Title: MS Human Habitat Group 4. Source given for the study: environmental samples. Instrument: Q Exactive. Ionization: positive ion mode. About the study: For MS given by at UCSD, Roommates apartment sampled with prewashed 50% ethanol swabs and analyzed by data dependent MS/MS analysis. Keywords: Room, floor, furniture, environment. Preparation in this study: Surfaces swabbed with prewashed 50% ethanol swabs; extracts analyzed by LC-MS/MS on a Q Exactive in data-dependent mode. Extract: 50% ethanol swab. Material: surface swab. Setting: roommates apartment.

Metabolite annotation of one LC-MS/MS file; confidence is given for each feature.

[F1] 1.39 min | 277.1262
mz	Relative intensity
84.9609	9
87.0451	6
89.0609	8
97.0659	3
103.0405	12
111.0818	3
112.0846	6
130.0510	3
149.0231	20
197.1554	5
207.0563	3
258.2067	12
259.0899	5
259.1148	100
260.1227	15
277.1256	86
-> No annotation.

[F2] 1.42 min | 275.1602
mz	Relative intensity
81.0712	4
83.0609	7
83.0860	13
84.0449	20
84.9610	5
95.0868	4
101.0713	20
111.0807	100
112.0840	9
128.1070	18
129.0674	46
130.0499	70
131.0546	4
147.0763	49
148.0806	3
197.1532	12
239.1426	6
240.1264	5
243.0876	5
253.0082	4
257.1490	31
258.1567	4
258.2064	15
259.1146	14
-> Ion C12H23N2O5+, likely [M+H]+ of C12H22N2O5; structure open. Class: Carboxylic acids and derivatives. Estimated probability 0.97.
Ranked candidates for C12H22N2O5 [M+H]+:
- 0.30 N(2)-(3-hydroxy-3-methylhexanoyl)-glutamine, CCCC(C)(O)CC(=O)NC(CCC(N)=O)C(=O)O
- 0.03 5-amino-2-(3-hydroxyheptanoylamino)-5-oxopentanoic acid, CCCCC(O)CC(=O)NC(CCC(N)=O)C(=O)O (in silico)
- 0.67 not listed
Annotated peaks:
- 83.0609: C4H7N2+ (C8H16O5 lost)
- 83.0860: C6H11+ (C6H12N2O5 lost)
- 84.0449: C4H6NO+ (C8H17NO4 lost)
- 101.0713: C4H9N2O+ (C8H14O4 lost)
- 111.0807: C7H11O+ (C5H12N2O4 lost)
- 128.1070: C7H14NO+ (C5H9NO4 lost)
- 130.0499: C5H8NO3+ (C7H15NO2 lost)
- 147.0763: C5H11N2O3+ (C7H12O2 lost)
- 257.1490: C12H21N2O4+ (H2O lost)

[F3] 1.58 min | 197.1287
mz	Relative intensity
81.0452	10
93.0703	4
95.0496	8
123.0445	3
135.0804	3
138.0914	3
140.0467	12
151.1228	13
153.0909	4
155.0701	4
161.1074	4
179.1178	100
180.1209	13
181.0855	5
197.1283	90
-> Composition C10H17N2O2+; not identified further. Estimated probability 0.90.
Annotated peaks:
- 81.0452: C4H5N2+ (C6H12O2 lost)
- 95.0496: C6H7O+ (C4H10N2O lost)
- 151.1228: C9H15N2+ (CH2O2 lost)
- 179.1178: C10H15N2O+ (H2O lost)
- 197.1283: C10H17N2O2+ precursor

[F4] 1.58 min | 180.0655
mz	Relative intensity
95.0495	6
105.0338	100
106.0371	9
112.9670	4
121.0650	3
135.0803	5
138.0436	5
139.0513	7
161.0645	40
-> Composition C9H10NO3+; not identified further. Class: Benzene and substituted derivatives. Estimated probability 1.00.
Annotated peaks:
- 95.0495: C6H7O+ (C3H3NO2 lost)
- 105.0338: C7H5O+ (C2H5NO2 lost)

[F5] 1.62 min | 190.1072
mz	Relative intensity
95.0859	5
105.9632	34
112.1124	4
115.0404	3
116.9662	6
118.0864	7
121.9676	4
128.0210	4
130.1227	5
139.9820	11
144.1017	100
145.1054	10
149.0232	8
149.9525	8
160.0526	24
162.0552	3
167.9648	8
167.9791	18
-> Composition C8H16NO4+; not identified further. Class: Carboxylic acids and derivatives. Estimated probability 1.00.
Annotated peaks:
- 95.0859: C7H11+ (CH5NO4 lost)
- 112.1124: C7H14N+ (CH2O4 lost)
- 118.0864: C5H12NO2+ (C3H4O2 lost)
- 144.1017: C7H14NO2+ (CH2O2 lost)

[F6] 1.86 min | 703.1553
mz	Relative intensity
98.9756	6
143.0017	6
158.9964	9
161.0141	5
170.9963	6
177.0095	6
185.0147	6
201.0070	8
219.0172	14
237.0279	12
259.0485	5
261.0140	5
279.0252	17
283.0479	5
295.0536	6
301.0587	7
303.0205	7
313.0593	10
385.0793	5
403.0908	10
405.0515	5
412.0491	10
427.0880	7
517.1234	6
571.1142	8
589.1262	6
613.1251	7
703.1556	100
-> Level 4: C29H33ClFN2O15+.
Annotated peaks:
- 143.0017: C2H5ClFN2O2+
- 571.1142: C24H25ClFN2O11+ (C5H8O4 lost)
- 589.1262: C24H27ClFN2O12+ (C5H6O3 lost)
- 703.1556: C29H33ClFN2O15+ precursor

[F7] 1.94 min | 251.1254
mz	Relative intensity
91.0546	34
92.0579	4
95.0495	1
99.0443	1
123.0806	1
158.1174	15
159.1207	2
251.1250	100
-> Ion C12H20NaO4+, likely [M+Na]+ of C12H20O4; structure open. Estimated probability 0.95.
Annotated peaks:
- 91.0546: C7H7+ (C5H13NaO4 lost)
- 251.1250: C12H20NaO4+ precursor

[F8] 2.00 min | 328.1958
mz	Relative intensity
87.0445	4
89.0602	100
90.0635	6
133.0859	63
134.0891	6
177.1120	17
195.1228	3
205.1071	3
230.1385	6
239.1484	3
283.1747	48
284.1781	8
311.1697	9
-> Composition C13H30NO8+; not identified further. Another ion of the same compound would help confirm this. Estimated probability 0.91.
Annotated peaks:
- 89.0602: C4H9O2+
- 177.1120: C8H17O4+ (C5H13NO4 lost)
- 230.1385: C11H20NO4+ (C2H10O4 lost)
- 283.1747: C12H27O7+ (CH3NO lost)
- 311.1697: C13H27O8+ (NH3 lost)
